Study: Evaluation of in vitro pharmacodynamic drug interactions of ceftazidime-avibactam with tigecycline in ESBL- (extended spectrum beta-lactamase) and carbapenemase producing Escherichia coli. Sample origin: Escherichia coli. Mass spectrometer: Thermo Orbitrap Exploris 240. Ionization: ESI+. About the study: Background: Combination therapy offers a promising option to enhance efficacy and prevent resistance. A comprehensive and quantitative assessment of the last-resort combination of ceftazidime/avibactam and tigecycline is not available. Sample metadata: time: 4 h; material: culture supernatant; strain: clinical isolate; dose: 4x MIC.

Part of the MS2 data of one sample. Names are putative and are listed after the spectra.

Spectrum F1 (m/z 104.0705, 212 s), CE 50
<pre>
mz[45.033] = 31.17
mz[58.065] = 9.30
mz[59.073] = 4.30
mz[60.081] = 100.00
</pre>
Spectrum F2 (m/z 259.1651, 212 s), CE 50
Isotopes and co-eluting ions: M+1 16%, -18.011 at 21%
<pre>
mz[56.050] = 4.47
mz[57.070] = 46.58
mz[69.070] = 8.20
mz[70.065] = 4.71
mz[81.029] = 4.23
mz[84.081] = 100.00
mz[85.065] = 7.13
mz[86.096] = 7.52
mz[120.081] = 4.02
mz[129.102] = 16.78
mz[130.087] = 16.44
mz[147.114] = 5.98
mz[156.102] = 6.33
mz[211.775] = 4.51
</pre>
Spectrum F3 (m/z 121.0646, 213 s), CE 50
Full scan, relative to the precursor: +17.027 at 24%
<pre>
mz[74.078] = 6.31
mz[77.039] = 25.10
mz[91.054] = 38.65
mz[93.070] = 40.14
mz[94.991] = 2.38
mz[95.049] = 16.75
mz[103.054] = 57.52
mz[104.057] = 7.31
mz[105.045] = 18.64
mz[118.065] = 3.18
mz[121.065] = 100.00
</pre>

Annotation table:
F1 (104.0705): Ion formula C4H10NO2+; adduct and structure open.
Assigned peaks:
60.081 = C3H10N+ loss of CO2
58.065 = C3H8N+ loss of CH2O2
45.033 = C2H5O+ loss of C2H5NO
Ranked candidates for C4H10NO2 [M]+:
carboxy(trimethyl)azanium, C[N+](C)(C)C(=O)O (25%)
formyloxy(trimethyl)azanium, C[N+](C)(C)OC=O (3%)
other (72%)
F2 (259.1651): C12H23N2O4+; most likely C12H22N2O4 as [M+H]+. No structure assigned. Likely class: Carboxylic acids and derivatives. Confidence 0.98.
Assigned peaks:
156.102 = C8H14NO2+
130.087 = C6H12NO2+
129.102 = C6H13N2O+
120.081 = C8H10N+
86.096 = C5H12N+
85.065 = C5H9O+
84.081 = C5H10N+
70.065 = C4H8N+
69.070 = C5H9+
57.070 = C4H9+
56.050 = C3H6N+
F3 (121.0646): Ion formula C8H9O+; adduct and structure open. Confidence 1.00.
Assigned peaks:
121.065 = C8H9O+ (precursor)
103.054 = C8H7+ loss of H2O
95.049 = C6H7O+ loss of C2H2
93.070 = C7H9+ loss of CO
91.054 = C7H7+ loss of CH2O
77.039 = C6H5+ loss of C2H4O
